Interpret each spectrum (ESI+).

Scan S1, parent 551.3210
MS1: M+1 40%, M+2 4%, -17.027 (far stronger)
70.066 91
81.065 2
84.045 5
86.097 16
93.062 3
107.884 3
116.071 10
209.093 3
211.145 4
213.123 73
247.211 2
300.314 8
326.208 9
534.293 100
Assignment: Composition C26H43N6O7+; not identified further. Another ion of the same compound would help confirm this. RT = 4.0 min

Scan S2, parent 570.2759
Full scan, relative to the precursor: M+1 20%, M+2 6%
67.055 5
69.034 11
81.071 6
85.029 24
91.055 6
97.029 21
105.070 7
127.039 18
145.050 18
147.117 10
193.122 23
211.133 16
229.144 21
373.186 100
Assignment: Peaks explained: 373.186 C18H29O8+, 229.144 C12H21O4+, 193.122 C12H17O2+, 145.050 C6H9O4+, 97.029 C5H5O2+, 85.029 C4H5O2+. Ion C24H44NO14+, likely [M+NH4]+ of C24H40O14; structure open. RT = 4.0 min

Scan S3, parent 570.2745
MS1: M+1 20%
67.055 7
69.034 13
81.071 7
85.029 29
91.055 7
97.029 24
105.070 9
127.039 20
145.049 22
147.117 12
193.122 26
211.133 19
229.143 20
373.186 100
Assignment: Main product ions: 373.186 C18H29O8+, 193.122 C12H17O2+, 85.029 C4H5O2+. Ion C24H44NO14+, likely [M+NH4]+ of C24H40O14; structure open. RT = 4.0 min

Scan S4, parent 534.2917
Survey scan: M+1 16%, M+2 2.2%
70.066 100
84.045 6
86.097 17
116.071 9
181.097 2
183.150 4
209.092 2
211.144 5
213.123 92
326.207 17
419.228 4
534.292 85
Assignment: Fragments: 326.207 C16H28N3O4+, 213.123 C10H17N2O3+, 70.066 C4H8N+. Ion C26H40N5O7+, likely [M+H]+ of C26H39N5O7; structure open. RT = 4.0 min

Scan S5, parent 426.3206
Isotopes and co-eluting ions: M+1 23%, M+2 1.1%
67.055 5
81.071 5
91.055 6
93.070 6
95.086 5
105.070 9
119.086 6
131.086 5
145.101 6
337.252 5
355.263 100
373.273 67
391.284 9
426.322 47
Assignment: Fragment formulas: 373.273 C24H37O3+, 355.263 C24H35O2+. [M+NH4]+ of cholic acid (C24H40O5); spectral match. CC(CCC(=O)O)C1CCC2C3C(O)CC4CC(O)CCC4(C)C3CC(O)C12C. RT = 4.0 min

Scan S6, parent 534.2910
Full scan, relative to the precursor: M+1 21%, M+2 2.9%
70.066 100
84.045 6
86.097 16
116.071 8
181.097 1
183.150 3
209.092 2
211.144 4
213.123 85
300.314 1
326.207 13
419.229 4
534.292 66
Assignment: Fragment formulas: 326.207 C16H28N3O4+, 213.123 C10H17N2O3+, 116.071 C5H10NO2+, 86.097 C5H12N+, 84.045 C4H6NO+, 70.066 C4H8N+. Ion C26H40N5O7+, likely [M+H]+ of C26H39N5O7; structure open. RT = 4.1 min

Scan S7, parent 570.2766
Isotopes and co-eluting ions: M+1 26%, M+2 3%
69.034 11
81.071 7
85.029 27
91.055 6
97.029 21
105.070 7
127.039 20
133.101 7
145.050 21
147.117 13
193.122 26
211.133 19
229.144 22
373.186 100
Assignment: Ion C24H44NO14+, likely [M+NH4]+ of C24H40O14; structure open. RT = 4.1 min

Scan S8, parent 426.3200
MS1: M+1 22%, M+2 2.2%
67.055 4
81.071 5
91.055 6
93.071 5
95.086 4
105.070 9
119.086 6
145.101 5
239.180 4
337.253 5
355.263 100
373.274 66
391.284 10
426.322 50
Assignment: Main product ions: 373.274 C24H37O3+, 355.263 C24H35O2+, 105.070 C8H9+. C24H40O5, seen as [M+NH4]+. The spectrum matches cholic acid, CC(CCC(=O)O)C1CCC2C3C(O)CC4CC(O)CCC4(C)C3CC(O)C12C (MSI level 2). RT = 4.1 min

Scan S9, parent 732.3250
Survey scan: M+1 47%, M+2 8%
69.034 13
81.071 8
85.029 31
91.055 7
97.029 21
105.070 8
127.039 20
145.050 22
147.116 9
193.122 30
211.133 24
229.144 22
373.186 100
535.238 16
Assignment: Main product ions: 373.186 C18H29O8+, 211.133 C12H19O3+, 193.122 C12H17O2+, 85.029 C4H5O2+. Ion C30H54NO19+, likely [M+NH4]+ of C30H50O19; structure open. RT = 4.1 min

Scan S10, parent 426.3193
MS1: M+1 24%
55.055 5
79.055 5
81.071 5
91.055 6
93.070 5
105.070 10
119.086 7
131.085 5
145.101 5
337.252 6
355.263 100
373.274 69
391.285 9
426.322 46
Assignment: cholic acid, C24H40O5, [M+NH4]+, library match (level 2). SMILES CC(CCC(=O)O)C1CCC2C3C(O)CC4CC(O)CCC4(C)C3CC(O)C12C. RT = 4.2 min

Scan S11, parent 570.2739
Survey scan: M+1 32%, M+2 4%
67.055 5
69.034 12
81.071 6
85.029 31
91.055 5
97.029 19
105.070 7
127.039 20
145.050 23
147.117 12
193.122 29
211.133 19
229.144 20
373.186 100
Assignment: Ion C24H44NO14+, likely [M+NH4]+ of C24H40O14; structure open. RT = 4.2 min

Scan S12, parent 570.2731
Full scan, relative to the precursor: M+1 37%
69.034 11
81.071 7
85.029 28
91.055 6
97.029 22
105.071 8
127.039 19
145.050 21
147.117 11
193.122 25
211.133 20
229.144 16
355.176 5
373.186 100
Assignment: Assigned ions: 373.186 C18H29O8+, 193.122 C12H17O2+, 97.029 C5H5O2+, 85.029 C4H5O2+. Ion C24H44NO14+, likely [M+NH4]+ of C24H40O14; structure open. RT = 4.2 min

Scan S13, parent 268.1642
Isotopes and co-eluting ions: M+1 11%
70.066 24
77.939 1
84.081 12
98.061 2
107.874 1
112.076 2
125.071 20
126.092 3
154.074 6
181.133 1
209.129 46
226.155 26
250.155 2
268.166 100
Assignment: Fragments: 226.155 C11H20N3O2+, 209.129 C11H17N2O2+, 126.092 C7H12NO+, 125.071 C6H9N2O+, 84.081 C5H10N+, 70.066 C4H8N+. Ion C13H22N3O3+, likely [M+H]+ of C13H21N3O3; structure open. RT = 4.2 min.
Chance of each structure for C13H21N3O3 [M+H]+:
- 21% CC(=O)NCCCCC1NC(=O)C2CCCN2C1=O (in silico)
- 79% not listed

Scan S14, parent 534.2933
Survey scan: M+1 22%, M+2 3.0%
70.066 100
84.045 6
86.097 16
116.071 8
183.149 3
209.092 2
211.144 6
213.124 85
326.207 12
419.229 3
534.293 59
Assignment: Main product ions: 326.207 C16H28N3O4+, 213.124 C10H17N2O3+, 116.071 C5H10NO2+, 86.097 C5H12N+, 84.045 C4H6NO+, 70.066 C4H8N+. Ion C26H40N5O7+, likely [M+H]+ of C26H39N5O7; structure open. RT = 4.2 min

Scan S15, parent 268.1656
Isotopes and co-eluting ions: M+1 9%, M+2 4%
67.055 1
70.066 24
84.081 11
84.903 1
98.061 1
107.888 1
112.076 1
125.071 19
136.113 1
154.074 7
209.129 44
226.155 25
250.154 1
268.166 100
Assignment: Main product ions: 226.155 C11H20N3O2+, 209.129 C11H17N2O2+. Ion C13H22N3O3+, likely [M+H]+ of C13H21N3O3; structure open. RT = 4.2 min.
Chance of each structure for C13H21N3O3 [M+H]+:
- 21% CC(=O)NCCCCC1NC(=O)C2CCCN2C1=O (in silico)
- 79% not listed

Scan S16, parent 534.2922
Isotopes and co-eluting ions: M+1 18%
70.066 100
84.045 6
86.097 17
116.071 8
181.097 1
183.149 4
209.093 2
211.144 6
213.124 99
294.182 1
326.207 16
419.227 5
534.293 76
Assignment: Assigned ions: 326.207 C16H28N3O4+, 213.124 C10H17N2O3+, 116.071 C5H10NO2+, 86.097 C5H12N+, 84.045 C4H6NO+, 70.066 C4H8N+. Ion C26H40N5O7+, likely [M+H]+ of C26H39N5O7; structure open. RT = 4.2 min

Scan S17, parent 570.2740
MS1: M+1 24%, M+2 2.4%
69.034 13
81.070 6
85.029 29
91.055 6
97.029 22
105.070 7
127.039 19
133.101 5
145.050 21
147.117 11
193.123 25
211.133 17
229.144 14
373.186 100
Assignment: Fragment formulas: 373.186 C18H29O8+, 193.123 C12H17O2+, 85.029 C4H5O2+. Ion C24H44NO14+, likely [M+NH4]+ of C24H40O14; structure open. RT = 4.3 min

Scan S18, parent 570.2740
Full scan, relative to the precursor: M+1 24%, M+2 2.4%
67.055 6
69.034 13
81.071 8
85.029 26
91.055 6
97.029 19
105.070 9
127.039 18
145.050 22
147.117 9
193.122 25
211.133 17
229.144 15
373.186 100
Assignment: Peaks explained: 373.186 C18H29O8+, 85.029 C4H5O2+. Ion C24H44NO14+, likely [M+NH4]+ of C24H40O14; structure open. RT = 4.3 min

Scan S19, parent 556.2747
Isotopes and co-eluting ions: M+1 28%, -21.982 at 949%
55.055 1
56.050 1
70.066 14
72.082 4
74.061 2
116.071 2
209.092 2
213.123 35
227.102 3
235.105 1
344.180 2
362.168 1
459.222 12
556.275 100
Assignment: Ion C26H39N5NaO7+, likely [M+Na]+ of C26H39N5O7; structure open. Another ion of the same compound would help confirm this. RT = 4.3 min

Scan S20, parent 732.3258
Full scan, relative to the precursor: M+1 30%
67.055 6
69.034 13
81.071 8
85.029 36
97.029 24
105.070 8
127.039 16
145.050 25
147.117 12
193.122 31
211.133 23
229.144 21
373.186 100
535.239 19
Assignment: Fragment formulas: 373.186 C18H29O8+, 85.029 C4H5O2+. Ion C30H54NO19+, likely [M+NH4]+ of C30H50O19; structure open. RT = 4.3 min

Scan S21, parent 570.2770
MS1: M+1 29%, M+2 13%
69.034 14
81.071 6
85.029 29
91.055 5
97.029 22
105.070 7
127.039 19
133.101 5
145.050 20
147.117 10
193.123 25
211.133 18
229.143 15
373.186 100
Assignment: Fragments: 373.186 C18H29O8+, 85.029 C4H5O2+. Ion C24H44NO14+, likely [M+NH4]+ of C24H40O14; structure open. RT = 4.3 min

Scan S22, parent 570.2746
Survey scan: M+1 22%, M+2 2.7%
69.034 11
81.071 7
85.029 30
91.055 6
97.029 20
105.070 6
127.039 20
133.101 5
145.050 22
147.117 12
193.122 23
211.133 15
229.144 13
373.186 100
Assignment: Assigned ions: 373.186 C18H29O8+, 193.122 C12H17O2+, 145.050 C6H9O4+, 127.039 C6H7O3+, 97.029 C5H5O2+, 85.029 C4H5O2+. Ion C24H44NO14+, likely [M+NH4]+ of C24H40O14; structure open. RT = 4.3 min

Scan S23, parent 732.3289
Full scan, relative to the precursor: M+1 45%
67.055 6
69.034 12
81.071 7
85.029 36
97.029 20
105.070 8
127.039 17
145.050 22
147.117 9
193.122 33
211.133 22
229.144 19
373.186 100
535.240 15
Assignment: Main product ions: 373.186 C18H29O8+, 211.133 C12H19O3+, 193.122 C12H17O2+, 85.029 C4H5O2+. Ion C30H54NO19+, likely [M+NH4]+ of C30H50O19; structure open. RT = 4.3 min

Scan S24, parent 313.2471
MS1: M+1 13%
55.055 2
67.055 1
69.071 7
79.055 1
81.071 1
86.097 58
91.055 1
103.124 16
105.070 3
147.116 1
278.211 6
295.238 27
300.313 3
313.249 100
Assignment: Fragment formulas: 295.238 C17H31N2O2+, 278.211 C17H28NO2+, 105.070 C8H9+, 103.124 C5H15N2+, 86.097 C5H12N+, 69.071 C5H9+. Composition C17H33N2O3+; not identified further. RT = 4.4 min

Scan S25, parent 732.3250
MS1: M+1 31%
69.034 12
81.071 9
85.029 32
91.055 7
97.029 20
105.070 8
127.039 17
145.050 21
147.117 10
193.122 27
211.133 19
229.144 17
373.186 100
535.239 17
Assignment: Fragment formulas: 373.186 C18H29O8+, 193.122 C12H17O2+, 145.050 C6H9O4+, 85.029 C4H5O2+. Ion C30H54NO19+, likely [M+NH4]+ of C30H50O19; structure open. RT = 4.4 min

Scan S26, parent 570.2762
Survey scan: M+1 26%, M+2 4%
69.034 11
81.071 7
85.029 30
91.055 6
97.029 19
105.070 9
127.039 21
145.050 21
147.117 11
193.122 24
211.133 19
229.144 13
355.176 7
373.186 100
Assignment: Peaks explained: 373.186 C18H29O8+, 193.122 C12H17O2+, 145.050 C6H9O4+, 127.039 C6H7O3+, 97.029 C5H5O2+, 85.029 C4H5O2+. Ion C24H44NO14+, likely [M+NH4]+ of C24H40O14; structure open. RT = 4.4 min

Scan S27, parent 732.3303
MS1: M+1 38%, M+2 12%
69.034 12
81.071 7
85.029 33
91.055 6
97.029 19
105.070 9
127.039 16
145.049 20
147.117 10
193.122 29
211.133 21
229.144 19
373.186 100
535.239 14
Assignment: Fragments: 373.186 C18H29O8+, 85.029 C4H5O2+. Ion C30H54NO19+, likely [M+NH4]+ of C30H50O19; structure open. RT = 4.4 min

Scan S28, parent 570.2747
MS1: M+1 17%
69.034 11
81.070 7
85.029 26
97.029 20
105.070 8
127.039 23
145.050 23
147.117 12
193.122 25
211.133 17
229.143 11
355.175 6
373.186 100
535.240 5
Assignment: Ion C24H44NO14+, likely [M+NH4]+ of C24H40O14; structure open. RT = 4.4 min

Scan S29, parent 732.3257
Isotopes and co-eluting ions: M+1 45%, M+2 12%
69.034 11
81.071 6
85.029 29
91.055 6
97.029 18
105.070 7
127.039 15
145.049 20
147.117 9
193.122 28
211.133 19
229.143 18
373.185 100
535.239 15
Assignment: Ion C30H54NO19+, likely [M+NH4]+ of C30H50O19; structure open. RT = 4.5 min

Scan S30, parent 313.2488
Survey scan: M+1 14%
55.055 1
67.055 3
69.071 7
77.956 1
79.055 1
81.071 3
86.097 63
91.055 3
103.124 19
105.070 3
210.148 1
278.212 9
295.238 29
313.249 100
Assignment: Composition C17H33N2O3+; not identified further. RT = 4.5 min

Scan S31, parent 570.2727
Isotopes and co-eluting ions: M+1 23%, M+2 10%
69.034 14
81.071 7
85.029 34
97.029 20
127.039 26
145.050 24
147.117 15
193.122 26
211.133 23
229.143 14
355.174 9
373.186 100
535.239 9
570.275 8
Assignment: Ion C24H44NO14+, likely [M+NH4]+ of C24H40O14; structure open. RT = 4.6 min

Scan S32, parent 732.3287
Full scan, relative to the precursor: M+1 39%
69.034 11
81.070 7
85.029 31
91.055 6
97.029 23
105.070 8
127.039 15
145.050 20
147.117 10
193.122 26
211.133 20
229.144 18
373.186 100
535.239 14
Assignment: Fragment formulas: 373.186 C18H29O8+, 193.122 C12H17O2+, 85.029 C4H5O2+. Ion C30H54NO19+, likely [M+NH4]+ of C30H50O19; structure open. RT = 4.6 min

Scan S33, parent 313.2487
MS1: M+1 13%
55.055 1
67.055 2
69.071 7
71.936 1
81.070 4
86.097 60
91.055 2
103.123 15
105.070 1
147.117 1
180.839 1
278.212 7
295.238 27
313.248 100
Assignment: Peaks explained: 295.238 C17H31N2O2+, 103.123 C5H15N2+, 86.097 C5H12N+, 69.071 C5H9+. Composition C17H33N2O3+; not identified further. RT = 4.7 min

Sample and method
Species: Homo sapiens
MS platform: Thermo Q Exactive HF hybrid Orbitrap
Study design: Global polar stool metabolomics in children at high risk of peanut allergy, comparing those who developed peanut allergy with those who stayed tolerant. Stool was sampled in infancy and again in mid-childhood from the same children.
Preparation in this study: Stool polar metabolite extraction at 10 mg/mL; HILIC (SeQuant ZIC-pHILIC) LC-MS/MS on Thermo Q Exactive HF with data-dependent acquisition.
Time: infancy
Clinical group: not peanut allergic (tolerant)
Material: feces
Sample metadata: chromatography: HILIC; SeQuant ZIC-pHILIC (150 x 2.1 mm,5um)
Study: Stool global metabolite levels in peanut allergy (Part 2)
